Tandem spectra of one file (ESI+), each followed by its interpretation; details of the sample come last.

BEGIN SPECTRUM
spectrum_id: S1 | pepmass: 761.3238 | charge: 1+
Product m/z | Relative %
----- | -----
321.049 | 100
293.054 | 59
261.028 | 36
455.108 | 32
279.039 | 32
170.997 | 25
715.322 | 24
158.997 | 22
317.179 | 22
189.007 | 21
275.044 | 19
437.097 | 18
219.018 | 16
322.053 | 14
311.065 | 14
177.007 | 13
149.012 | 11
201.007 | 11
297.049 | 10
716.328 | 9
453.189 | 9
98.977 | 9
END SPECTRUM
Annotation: Unknown. Eluted at 4.8 min.

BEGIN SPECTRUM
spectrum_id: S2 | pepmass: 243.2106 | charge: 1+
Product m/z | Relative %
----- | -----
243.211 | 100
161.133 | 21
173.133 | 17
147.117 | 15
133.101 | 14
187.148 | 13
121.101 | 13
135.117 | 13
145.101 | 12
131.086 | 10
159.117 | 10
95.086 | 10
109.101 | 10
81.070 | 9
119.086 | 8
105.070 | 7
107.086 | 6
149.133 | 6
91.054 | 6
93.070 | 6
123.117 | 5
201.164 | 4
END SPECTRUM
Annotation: The ion is C18H27+. (p = 1.00). Eluted at 4.8 min.
Fragment ions: 81.070 C6H9+ | 91.054 C7H7+ | 93.070 C7H9+ | 95.086 C7H11+ | 105.070 C8H9+ | 107.086 C8H11+ | 109.101 C8H13+ | 119.086 C9H11+ | 123.117 C9H15+ | 131.086 C10H11+ | 133.101 C10H13+ | 135.117 C10H15+ | 145.101 C11H13+ loss of C7H14 | 147.117 C11H15+ loss of C7H12 | 149.133 C11H17+ loss of C7H10 | 159.117 C12H15+ loss of C6H12 | 161.133 C12H17+ loss of C6H10 | 173.133 C13H17+ loss of C5H10 | 187.148 C14H19+ loss of C4H8 | 201.164 C15H21+ loss of C3H6 | 243.211 C18H27+ precursor

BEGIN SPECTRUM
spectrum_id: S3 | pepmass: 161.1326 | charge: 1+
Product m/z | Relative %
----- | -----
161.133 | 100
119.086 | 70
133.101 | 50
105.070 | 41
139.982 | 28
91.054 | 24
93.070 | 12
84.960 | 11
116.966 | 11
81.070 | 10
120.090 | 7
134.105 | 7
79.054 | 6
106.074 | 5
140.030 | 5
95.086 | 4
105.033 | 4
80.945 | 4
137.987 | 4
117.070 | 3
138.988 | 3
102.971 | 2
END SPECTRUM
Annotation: The ion is C12H17+. (p = 0.93). Eluted at 3.8 min.
Fragment ions: 79.054 C6H7+ loss of C6H10 | 81.070 C6H9+ loss of C6H8 | 91.054 C7H7+ loss of C5H10 | 93.070 C7H9+ loss of C5H8 | 95.086 C7H11+ loss of C5H6 | 105.070 C8H9+ loss of C4H8 | 117.070 C9H9+ loss of C3H8 | 119.086 C9H11+ loss of C3H6 | 133.101 C10H13+ loss of C2H4 | 161.133 C12H17+ precursor

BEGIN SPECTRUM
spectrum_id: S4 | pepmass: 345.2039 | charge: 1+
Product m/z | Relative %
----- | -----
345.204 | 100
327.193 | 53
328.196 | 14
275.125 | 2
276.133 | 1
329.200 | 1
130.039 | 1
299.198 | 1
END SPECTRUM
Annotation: Likely formula C19H30O4 ([M+Na]+, ion C19H30NaO4+). (p = 0.98). Eluted at 5.4 min.
Fragment ions: 327.193 C19H28NaO3+ loss of H2O | 345.204 C19H30NaO4+ precursor

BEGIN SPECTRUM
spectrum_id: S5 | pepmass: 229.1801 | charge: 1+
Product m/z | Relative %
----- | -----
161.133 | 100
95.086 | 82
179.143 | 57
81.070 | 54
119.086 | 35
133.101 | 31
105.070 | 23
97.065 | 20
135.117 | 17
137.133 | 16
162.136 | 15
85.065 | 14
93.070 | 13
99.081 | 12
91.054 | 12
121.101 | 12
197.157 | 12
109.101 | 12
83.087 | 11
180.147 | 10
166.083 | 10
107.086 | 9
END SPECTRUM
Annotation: Likely formula C13H24O3 ([M+H]+, ion C13H25O3+). (p = 0.97). Eluted at 4.7 min.
Ranked candidates for C13H24O3 [M+H]+: methyl 11-oxododecanoate, COC(=O)CCCCCCCCCC(C)=O, p=34% | something else, p=66%
Fragment ions: 81.070 C6H9+ | 83.087 C6H11+ | 85.065 C5H9O+ | 91.054 C7H7+ | 93.070 C7H9+ | 95.086 C7H11+ | 97.065 C6H9O+ | 99.081 C6H11O+ | 105.070 C8H9+ | 107.086 C8H11+ | 109.101 C8H13+ | 119.086 C9H11+ | 133.101 C10H13+ loss of C3H12O3 | 135.117 C10H15+ loss of C3H10O3 | 137.133 C10H17+ loss of C3H8O3 | 161.133 C12H17+ loss of CH8O3 | 179.143 C12H19O+ loss of CH6O2

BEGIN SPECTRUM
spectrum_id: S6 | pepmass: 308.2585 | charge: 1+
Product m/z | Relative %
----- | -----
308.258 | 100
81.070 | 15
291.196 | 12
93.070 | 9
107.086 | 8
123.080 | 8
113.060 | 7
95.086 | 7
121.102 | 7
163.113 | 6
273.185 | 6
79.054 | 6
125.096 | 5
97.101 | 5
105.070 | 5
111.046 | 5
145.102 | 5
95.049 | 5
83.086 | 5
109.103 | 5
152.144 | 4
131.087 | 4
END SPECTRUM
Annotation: The ion is C19H34NO2+. (p = 0.98). Eluted at 4.4 min.
Fragment ions: 79.054 C6H7+ | 81.070 C6H9+ | 83.086 C6H11+ | 93.070 C7H9+ | 95.049 C6H7O+ | 95.086 C7H11+ | 97.101 C7H13+ | 105.070 C8H9+ | 107.086 C8H11+ | 113.060 C6H9O2+ | 123.080 C8H11O+ | 125.096 C8H13O+ | 145.102 C11H13+ | 152.144 C10H18N+ | 308.258 C19H34NO2+ precursor

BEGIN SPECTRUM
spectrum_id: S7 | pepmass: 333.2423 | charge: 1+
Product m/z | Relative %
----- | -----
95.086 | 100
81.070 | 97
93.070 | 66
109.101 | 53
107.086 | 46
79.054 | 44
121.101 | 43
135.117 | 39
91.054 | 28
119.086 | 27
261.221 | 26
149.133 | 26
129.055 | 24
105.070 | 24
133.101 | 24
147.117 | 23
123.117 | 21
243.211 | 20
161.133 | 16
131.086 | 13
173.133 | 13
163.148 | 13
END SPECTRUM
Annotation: The ion is C21H33O3+. (p = 1.00). Eluted at 4.8 min.
Fragment ions: 79.054 C6H7+ | 81.070 C6H9+ | 91.054 C7H7+ | 93.070 C7H9+ | 95.086 C7H11+ | 105.070 C8H9+ | 107.086 C8H11+ | 109.101 C8H13+ | 119.086 C9H11+ | 123.117 C9H15+ | 129.055 C6H9O3+ | 131.086 C10H11+ | 133.101 C10H13+ | 135.117 C10H15+ | 147.117 C11H15+ | 149.133 C11H17+ | 161.133 C12H17+ | 163.148 C12H19+ | 173.133 C13H17+ | 243.211 C18H27+ loss of C3H6O3 | 261.221 C18H29O+ loss of C3H4O2

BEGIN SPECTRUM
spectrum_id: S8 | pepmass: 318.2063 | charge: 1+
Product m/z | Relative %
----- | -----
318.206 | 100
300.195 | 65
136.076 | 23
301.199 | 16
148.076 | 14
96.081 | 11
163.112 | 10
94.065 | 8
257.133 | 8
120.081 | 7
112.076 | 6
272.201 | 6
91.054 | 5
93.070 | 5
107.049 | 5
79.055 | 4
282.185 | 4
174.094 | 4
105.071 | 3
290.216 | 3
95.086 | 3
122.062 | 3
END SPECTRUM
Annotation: The ion is C19H28NO3+. (p = 1.00). Eluted at 4.1 min.
Fragment ions: 79.055 C6H7+ | 91.054 C7H7+ | 93.070 C7H9+ | 94.065 C6H8N+ | 95.086 C7H11+ | 96.081 C6H10N+ | 107.049 C7H7O+ | 112.076 C6H10NO+ | 120.081 C8H10N+ | 136.076 C8H10NO+ | 148.076 C9H10NO+ | 163.112 C11H15O+ | 272.201 C18H26NO+ loss of CH2O2 | 282.185 C19H24NO+ loss of 2 H2O | 300.195 C19H26NO2+ loss of H2O | 318.206 C19H28NO3+ precursor

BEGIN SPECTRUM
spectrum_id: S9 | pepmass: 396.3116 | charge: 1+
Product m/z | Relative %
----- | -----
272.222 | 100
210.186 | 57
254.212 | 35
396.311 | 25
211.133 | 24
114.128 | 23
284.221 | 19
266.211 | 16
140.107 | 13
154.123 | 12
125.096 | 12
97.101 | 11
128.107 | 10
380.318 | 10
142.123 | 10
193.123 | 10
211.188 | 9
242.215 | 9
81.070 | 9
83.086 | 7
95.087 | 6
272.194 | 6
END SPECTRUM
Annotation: Level 4: C23H42NO4+. Eluted at 4.2 min.
Fragment ions: 81.070 C6H9+ | 83.086 C6H11+ | 95.087 C7H11+ | 97.101 C7H13+ | 114.128 C7H16N+ | 125.096 C8H13O+ | 128.107 C7H14NO+ | 140.107 C8H14NO+ | 142.123 C8H16NO+ | 154.123 C9H16NO+ | 193.123 C12H17O2+ | 210.186 C13H24NO+ | 211.133 C12H19O3+ | 254.212 C15H28NO2+ | 266.211 C16H28NO2+ | 272.222 C15H30NO3+ | 284.221 C16H30NO3+ | 396.311 C23H42NO4+ precursor

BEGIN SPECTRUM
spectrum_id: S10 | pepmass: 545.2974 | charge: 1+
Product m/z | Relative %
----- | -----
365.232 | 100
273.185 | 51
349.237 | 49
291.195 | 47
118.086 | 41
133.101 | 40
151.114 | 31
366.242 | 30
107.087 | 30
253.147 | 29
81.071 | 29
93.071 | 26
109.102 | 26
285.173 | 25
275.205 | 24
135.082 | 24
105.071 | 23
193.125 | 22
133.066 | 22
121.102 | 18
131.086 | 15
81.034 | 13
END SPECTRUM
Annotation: The ion is C27H45O11+. (p = 0.93). Eluted at 4.1 min.
Fragment ions: 81.034 C5H5O+ | 81.071 C6H9+ | 93.071 C7H9+ | 131.086 C10H11+ | 133.101 C10H13+ | 273.185 C18H25O2+ | 291.195 C18H27O3+ | 349.237 C21H33O4+ | 365.232 C21H33O5+ | 366.242 C21H34O5+•

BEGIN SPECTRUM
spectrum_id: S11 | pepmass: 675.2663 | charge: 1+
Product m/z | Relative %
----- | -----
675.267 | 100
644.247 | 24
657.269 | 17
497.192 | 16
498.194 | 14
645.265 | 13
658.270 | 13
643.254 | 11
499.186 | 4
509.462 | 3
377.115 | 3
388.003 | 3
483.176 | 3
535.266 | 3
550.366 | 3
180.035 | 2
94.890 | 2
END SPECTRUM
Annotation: Unknown. Eluted at 4.6 min.

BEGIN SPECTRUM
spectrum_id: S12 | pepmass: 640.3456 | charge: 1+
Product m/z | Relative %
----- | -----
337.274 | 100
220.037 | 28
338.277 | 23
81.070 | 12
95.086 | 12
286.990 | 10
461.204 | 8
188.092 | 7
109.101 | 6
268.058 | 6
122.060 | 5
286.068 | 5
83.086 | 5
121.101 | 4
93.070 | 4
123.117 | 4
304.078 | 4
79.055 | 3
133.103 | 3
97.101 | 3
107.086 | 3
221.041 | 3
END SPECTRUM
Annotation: Likely formula C29H54NO12P ([M+H]+, ion C29H55NO12P+). (p = 0.94). Eluted at 4.9 min.
Ranked candidates for C29H54NO12P [M+H]+: CCCCCC=CCC=CCCCCCCCC(=O)OC(CO)COP(=O)(O)OCCNCC1(O)OCC(O)C(O)C1O, p=19% | CCCCCC=CCC=CCCCCCCCC(=O)OCC(O)COP(=O)(O)OCCNCC1(O)OCC(O)C(O)C1O, p=18% | something else, p=63%
Fragment ions: 81.070 C6H9+ | 83.086 C6H11+ | 95.086 C7H11+ | 109.101 C8H13+ | 122.060 C7H8NO+ | 188.092 C8H14NO4+ | 220.037 C7H11NO5P+ | 268.058 C8H15NO7P+ | 286.068 C8H17NO8P+ | 337.274 C21H37O3+

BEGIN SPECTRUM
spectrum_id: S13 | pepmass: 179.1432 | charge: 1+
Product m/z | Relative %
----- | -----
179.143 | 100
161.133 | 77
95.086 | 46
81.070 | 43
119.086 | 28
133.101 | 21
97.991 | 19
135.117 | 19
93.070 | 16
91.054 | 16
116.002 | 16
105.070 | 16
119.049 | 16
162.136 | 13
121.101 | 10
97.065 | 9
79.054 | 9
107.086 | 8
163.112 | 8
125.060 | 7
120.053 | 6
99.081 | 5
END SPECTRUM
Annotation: The ion is C12H19O+. Possibly formed in the source. (p = 1.00). Eluted at 4.6 min.
Fragment ions: 79.054 C6H7+ | 81.070 C6H9+ loss of C6H10O | 91.054 C7H7+ loss of C5H12O | 93.070 C7H9+ loss of C5H10O | 95.086 C7H11+ loss of C5H8O | 97.065 C6H9O+ loss of C6H10 | 99.081 C6H11O+ loss of C6H8 | 105.070 C8H9+ loss of C4H10O | 107.086 C8H11+ loss of C4H8O | 119.086 C9H11+ loss of C3H8O | 133.101 C10H13+ loss of C2H6O | 135.117 C10H15+ loss of C2H4O | 161.133 C12H17+ loss of H2O | 163.112 C11H15O+ loss of CH4 | 179.143 C12H19O+ precursor

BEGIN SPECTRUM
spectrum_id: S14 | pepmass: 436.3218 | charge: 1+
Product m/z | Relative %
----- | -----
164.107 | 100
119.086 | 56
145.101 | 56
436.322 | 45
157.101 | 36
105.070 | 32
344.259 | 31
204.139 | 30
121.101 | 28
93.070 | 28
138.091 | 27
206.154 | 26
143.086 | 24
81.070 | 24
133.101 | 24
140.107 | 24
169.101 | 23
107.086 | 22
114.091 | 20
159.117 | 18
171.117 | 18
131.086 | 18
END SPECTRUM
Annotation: Precursor ion composition C29H42NO2+; no structure assigned. Eluted at 4.7 min.
Fragment ions: 81.070 C6H9+ | 93.070 C7H9+ | 105.070 C8H9+ | 107.086 C8H11+ | 114.091 C6H12NO+ | 119.086 C9H11+ | 131.086 C10H11+ | 133.101 C10H13+ | 138.091 C8H12NO+ | 140.107 C8H14NO+ | 143.086 C11H11+ | 145.101 C11H13+ | 157.101 C12H13+ | 159.117 C12H15+ | 164.107 C10H14NO+ | 169.101 C13H13+ | 171.117 C13H15+ | 204.139 C13H18NO+ | 206.154 C13H20NO+ | 344.259 C22H34NO2+ loss of C7H8 | 436.322 C29H42NO2+ precursor

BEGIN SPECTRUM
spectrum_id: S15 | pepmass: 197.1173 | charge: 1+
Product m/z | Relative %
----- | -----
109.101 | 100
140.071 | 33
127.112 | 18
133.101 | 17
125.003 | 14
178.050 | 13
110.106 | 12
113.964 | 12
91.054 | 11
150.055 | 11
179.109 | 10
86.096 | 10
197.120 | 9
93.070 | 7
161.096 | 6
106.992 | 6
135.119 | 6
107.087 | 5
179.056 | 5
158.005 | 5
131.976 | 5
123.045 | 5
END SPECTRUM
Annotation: The ion is C11H17O3+. (p = 0.98). Eluted at 3.4 min.
Fragment ions: 91.054 C7H7+ | 93.070 C7H9+ | 109.101 C8H13+ loss of C3H4O3 | 127.112 C8H15O+ loss of C3H2O2 | 133.101 C10H13+ loss of CH2O2 + H2O | 161.096 C11H13O+ loss of 2 H2O

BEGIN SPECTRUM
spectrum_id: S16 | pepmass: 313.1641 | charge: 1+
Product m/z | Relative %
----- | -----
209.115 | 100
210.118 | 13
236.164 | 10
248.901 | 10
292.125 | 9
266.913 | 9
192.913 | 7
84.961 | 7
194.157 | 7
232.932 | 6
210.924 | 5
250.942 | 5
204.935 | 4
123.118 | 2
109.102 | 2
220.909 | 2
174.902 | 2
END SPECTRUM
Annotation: Unknown. Eluted at 4.1 min.

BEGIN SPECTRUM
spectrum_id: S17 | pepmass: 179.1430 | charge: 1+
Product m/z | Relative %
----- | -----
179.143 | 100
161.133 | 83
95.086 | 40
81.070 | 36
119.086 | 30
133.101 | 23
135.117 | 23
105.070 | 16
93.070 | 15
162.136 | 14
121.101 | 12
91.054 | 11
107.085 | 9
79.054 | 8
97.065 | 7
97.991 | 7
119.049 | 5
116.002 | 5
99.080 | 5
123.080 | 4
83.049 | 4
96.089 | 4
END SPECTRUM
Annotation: The ion is C12H19O+. (p = 1.00). Eluted at 3.8 min.
Fragment ions: 79.054 C6H7+ | 81.070 C6H9+ loss of C6H10O | 83.049 C5H7O+ loss of C7H12 | 91.054 C7H7+ loss of C5H12O | 93.070 C7H9+ loss of C5H10O | 95.086 C7H11+ loss of C5H8O | 97.065 C6H9O+ loss of C6H10 | 99.080 C6H11O+ loss of C6H8 | 105.070 C8H9+ loss of C4H10O | 107.085 C8H11+ loss of C4H8O | 119.086 C9H11+ loss of C3H8O | 123.080 C8H11O+ loss of C4H8 | 133.101 C10H13+ loss of C2H6O | 135.117 C10H15+ loss of C2H4O | 161.133 C12H17+ loss of H2O | 179.143 C12H19O+ precursor

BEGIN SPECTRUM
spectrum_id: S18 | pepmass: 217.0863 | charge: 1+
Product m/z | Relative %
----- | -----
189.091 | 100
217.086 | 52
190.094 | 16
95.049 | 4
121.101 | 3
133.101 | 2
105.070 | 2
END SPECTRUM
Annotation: The ion is C13H13O3+. (p = 1.00). Eluted at 3.9 min.
Fragment ions: 189.091 C12H13O2+ loss of CO | 217.086 C13H13O3+ precursor

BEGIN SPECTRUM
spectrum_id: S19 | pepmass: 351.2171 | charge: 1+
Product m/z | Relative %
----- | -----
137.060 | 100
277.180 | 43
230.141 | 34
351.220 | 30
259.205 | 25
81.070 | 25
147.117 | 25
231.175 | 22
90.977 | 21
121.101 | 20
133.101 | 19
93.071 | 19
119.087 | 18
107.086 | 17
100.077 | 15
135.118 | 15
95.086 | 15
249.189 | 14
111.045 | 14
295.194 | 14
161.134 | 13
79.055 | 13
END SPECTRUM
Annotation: The ion is C20H31O5+. (p = 0.98). Eluted at 4.1 min.
Fragment ions: 79.055 C6H7+ | 81.070 C6H9+ | 93.071 C7H9+ | 95.086 C7H11+ | 107.086 C8H11+ | 133.101 C10H13+ | 137.060 C8H9O2+ | 147.117 C11H15+ | 231.175 C16H23O+ | 259.205 C18H27O+ loss of C2H4O4 | 277.180 C17H25O3+ loss of C3H6O2 | 351.220 C20H31O5+ precursor

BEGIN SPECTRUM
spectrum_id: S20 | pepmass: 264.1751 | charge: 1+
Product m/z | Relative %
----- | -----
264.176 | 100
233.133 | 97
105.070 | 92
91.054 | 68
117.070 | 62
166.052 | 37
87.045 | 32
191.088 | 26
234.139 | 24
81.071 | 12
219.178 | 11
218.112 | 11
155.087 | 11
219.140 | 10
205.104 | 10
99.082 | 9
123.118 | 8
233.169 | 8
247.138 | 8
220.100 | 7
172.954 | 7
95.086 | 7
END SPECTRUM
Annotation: The ion is C19H22N+. (p = 1.00). Eluted at 3.7 min.
Fragment ions: 81.071 C6H9+ | 91.054 C7H7+ | 95.086 C7H11+ | 105.070 C8H9+ | 117.070 C9H9+ | 233.133 C18H17+ loss of CH5N | 234.139 C18H18+• | 264.176 C19H22N+ precursor

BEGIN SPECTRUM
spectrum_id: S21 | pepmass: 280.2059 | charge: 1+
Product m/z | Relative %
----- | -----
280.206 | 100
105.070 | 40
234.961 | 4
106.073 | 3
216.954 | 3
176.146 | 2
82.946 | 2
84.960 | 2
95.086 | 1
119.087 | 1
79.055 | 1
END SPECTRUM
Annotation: The ion is C20H26N+. (p = 0.97). Eluted at 4.2 min.
Fragment ions: 105.070 C8H9+ | 280.206 C20H26N+ precursor

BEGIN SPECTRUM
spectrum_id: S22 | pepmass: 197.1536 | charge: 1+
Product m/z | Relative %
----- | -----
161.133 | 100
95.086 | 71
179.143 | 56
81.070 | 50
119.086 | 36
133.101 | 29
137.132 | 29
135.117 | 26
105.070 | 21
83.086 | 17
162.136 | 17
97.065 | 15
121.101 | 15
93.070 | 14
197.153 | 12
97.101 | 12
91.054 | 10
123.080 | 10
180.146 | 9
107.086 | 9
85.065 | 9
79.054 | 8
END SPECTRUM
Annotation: Level 3: related to the [M+H-H2O]+ ion of 3-hydroxylauric acid, CCCCCCCCCC(O)CC(=O)O, with -H2 (-2.0157 Da). Ion formula C12H21O2+. The link is tentative. Eluted at 3.8 min.
Fragment ions: 79.054 C6H7+ | 81.070 C6H9+ | 83.086 C6H11+ | 85.065 C5H9O+ | 91.054 C7H7+ | 93.070 C7H9+ | 95.086 C7H11+ | 97.065 C6H9O+ | 97.101 C7H13+ | 105.070 C8H9+ loss of C4H12O2 | 107.086 C8H11+ loss of C4H10O2 | 119.086 C9H11+ loss of C3H10O2 | 123.080 C8H11O+ loss of C4H10O | 133.101 C10H13+ loss of C2H8O2 | 135.117 C10H15+ loss of C2H6O2 | 137.132 C10H17+ loss of C2H4O2 | 161.133 C12H17+ loss of 2 H2O | 179.143 C12H19O+ loss of H2O | 197.153 C12H21O2+ precursor

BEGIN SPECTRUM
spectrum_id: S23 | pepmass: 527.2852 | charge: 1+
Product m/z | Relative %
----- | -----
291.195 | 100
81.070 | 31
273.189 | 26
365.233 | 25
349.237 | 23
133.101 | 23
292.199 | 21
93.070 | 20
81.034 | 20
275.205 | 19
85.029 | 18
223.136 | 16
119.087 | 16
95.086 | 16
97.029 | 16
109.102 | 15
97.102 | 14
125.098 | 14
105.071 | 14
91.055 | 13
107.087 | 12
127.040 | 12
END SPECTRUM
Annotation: The ion is C27H43O10+. Another ion of the same compound would help confirm this. (p = 0.91). Eluted at 4.1 min.
Fragment ions: 81.034 C5H5O+ | 81.070 C6H9+ | 85.029 C4H5O2+ | 91.055 C7H7+ | 93.070 C7H9+ | 95.086 C7H11+ | 97.029 C5H5O2+ | 97.102 C7H13+ | 105.071 C8H9+ | 133.101 C10H13+ | 291.195 C18H27O3+ | 349.237 C21H33O4+ | 365.233 C21H33O5+

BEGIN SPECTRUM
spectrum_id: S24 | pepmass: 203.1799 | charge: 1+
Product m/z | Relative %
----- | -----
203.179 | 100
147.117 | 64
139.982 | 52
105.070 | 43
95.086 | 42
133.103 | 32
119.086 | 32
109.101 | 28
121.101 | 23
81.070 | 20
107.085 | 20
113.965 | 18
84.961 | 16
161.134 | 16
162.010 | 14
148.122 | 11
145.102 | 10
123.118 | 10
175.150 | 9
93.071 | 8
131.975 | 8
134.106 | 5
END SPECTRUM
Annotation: The ion is C15H23+. (p = 1.00). Eluted at 3.3 min.
Fragment ions: 81.070 C6H9+ | 93.071 C7H9+ | 95.086 C7H11+ | 105.070 C8H9+ loss of C7H14 | 107.085 C8H11+ loss of C7H12 | 109.101 C8H13+ loss of C7H10 | 119.086 C9H11+ loss of C6H12 | 147.117 C11H15+ loss of C4H8 | 203.179 C15H23+ precursor

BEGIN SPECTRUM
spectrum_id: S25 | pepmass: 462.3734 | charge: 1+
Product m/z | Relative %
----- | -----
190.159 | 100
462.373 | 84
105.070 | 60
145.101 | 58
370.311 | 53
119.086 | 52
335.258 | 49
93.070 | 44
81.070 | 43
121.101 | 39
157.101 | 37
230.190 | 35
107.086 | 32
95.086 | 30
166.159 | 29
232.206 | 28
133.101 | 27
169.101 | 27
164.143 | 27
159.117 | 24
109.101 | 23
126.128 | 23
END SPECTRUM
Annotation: Formula only (level 4): C32H47NO, [M+H]+. Eluted at 5.2 min.
Fragment ions: 81.070 C6H9+ | 93.070 C7H9+ | 95.086 C7H11+ | 105.070 C8H9+ | 107.086 C8H11+ | 109.101 C8H13+ | 119.086 C9H11+ | 126.128 C8H16N+ | 133.101 C10H13+ | 145.101 C11H13+ | 157.101 C12H13+ | 159.117 C12H15+ | 164.143 C11H18N+ | 166.159 C11H20N+ | 169.101 C13H13+ | 190.159 C13H20N+ | 230.190 C16H24N+ | 232.206 C16H26N+ | 370.311 C25H40NO+ loss of C7H8 | 462.373 C32H48NO+ precursor

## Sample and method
Organism or sample type: Zea mays
Instrument: Q-Exactive
Study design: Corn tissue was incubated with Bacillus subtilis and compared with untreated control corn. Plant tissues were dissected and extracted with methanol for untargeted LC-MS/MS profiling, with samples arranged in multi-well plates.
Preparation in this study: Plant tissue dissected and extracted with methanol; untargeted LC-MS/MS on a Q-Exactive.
Material: corn plant tissue
Treatment: untreated control
Extract: methanol
Data set: Corn-Bacillus Interaction V
